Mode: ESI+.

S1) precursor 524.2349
85.0641 : 124 | 86.0969 : 6411 = C5H12N+ | 87.1010 : 221 | 88.0408 : 654 | 111.0450 : 149 | 133.0608 : 1847 = C4H9N2O3+ | 136.0757 : 10000 = C8H10NO+ | 137.0809 : 939 | 150.9402 : 140 | 171.0415 : 235 | 185.0581 : 648 | 207.1148 : 199 | 213.0536 : 934 | 230.0767 : 1181 = C8H12N3O5+ | 231.0614 : 2007 = C8H11N2O6+ | 232.0683 : 227 | 233.0940 : 194 | 248.0872 : 3374 = C8H14N3O6+ | 249.0955 : 288 | 249.1594 : 5264 = C14H21N2O2+ | 250.1667 : 927 = C12H20N5O+ | 251.1056 : 264 | 271.2726 : 151 | 277.1539 : 1484 = C13H19N5O2+• | 279.1021 : 1047 = C18H15O3+ | 378.0869 : 170 | 392.1814 : 1186 = C19H26N3O6+ | 393.1889 : 237 | 411.1538 : 260 | 524.2382 : 249 = C23H34N5O9+ precursor
ID: Likely formula C23H33N5O9 ([M+H]+, ion C23H34N5O9+). Class: Polypeptides. Retention 45 s.

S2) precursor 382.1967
83.0496 : 491 = C5H7O+ | 87.0446 : 2157 = C4H7O2+ | 89.0602 : 10000 = C4H9O2+ | 103.0758 : 397 | 107.0704 : 352 | 111.0443 : 1070 = C6H7O2+ | 129.0547 : 398 | 131.0703 : 767 = C6H11O3+ | 133.0859 : 7896 | 149.0709 : 1200 = C8H9N2O+ | 155.0701 : 6440 | 156.0737 : 658 | 173.0809 : 982 = C8H13O4+ | 175.0501 : 1091 = C9H7N2O2+ | 175.0969 : 438 = C8H15O4+ | 177.1120 : 1892 = C8H17O4+ | 193.0967 : 1360 = C10H13N2O2+ | 213.1020 : 2001 | 214.1062 : 321 | 215.1179 : 1063 = C13H15N2O+ | 217.1067 : 718 = C10H17O5+ | 221.1379 : 616 | 231.1125 : 919 = C13H15N2O2+ | 233.1286 : 408 = C13H17N2O2+ | 241.0966 : 1025 | 259.1074 : 5225 | 260.1108 : 998 | 277.1549 : 683 = C15H21N2O3+ | 303.1330 : 726 | 309.1900 : 305 | 321.1440 : 769 = C16H21N2O5+ (C2H7NO lost) | 327.2010 : 1099 | 347.1599 : 720 = C18H23N2O5+ (H2O + NH3 lost) | 365.1702 : 9907 = C18H25N2O6+ (NH3 lost) | 366.1737 : 2413 | 367.2327 : 569
ID: Tentative composition C18H28N3O6+. Retention 182 s.

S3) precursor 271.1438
95.0859 : 256 | 108.0574 : 141 | 121.0762 : 158 | 123.0806 : 10000 = C8H11O+ | 124.0838 : 1030 | 149.0709 : 2177 = C8H9N2O+ | 150.0744 : 200 | 271.1435 : 457 = C16H19N2O2+ precursor
ID: Tentative composition C16H19N2O2+. Retention 335 s.

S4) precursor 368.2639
86.0969 : 1014 = C5H12N+ | 87.0445 : 1332 = C4H7O2+ | 89.0602 : 10000 = C4H9O2+ | 90.0633 : 507 | 100.0760 : 1752 = C5H10NO+ | 103.0755 : 573 = C5H11O2+ | 106.0652 : 140 | 107.0705 : 197 | 111.0441 : 272 | 113.0599 : 341 | 117.0911 : 398 | 123.0918 : 2634 | 131.0703 : 573 = C6H11O3+ | 131.1066 : 127 | 133.0859 : 6260 | 134.0892 : 511 | 149.0708 : 1125 | 155.0700 : 317 | 173.0807 : 281 | 175.0964 : 370 | 177.1120 : 4165 = C8H17O4+ | 178.1156 : 502 | 217.1067 : 602 | 219.1229 : 158 | 221.1389 : 219 | 222.1602 : 238 | 237.1692 : 191 | 248.1390 : 687 | 253.1449 : 180 | 265.1646 : 352 | 283.1748 : 1575 = C12H27O7+ (C5H11N lost) | 284.1786 : 198 | 297.1342 : 1826 | 323.2058 : 503 = C15H31O7+ (C2H7N lost) | 341.2158 : 220 | 368.2638 : 2529 = C17H38NO7+ precursor
ID: Composition C17H38NO7+; not identified further. This ion alone may not settle the call. Retention 176 s.

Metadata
Source: Homo sapiens
Acquired on: Q Exactive
Preparation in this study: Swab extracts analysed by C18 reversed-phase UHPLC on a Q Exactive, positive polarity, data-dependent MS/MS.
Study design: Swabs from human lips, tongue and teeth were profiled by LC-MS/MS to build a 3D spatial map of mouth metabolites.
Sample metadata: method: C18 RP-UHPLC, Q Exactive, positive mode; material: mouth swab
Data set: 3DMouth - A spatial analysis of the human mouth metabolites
Keywords: Human, Swab, Mouth, Teeth
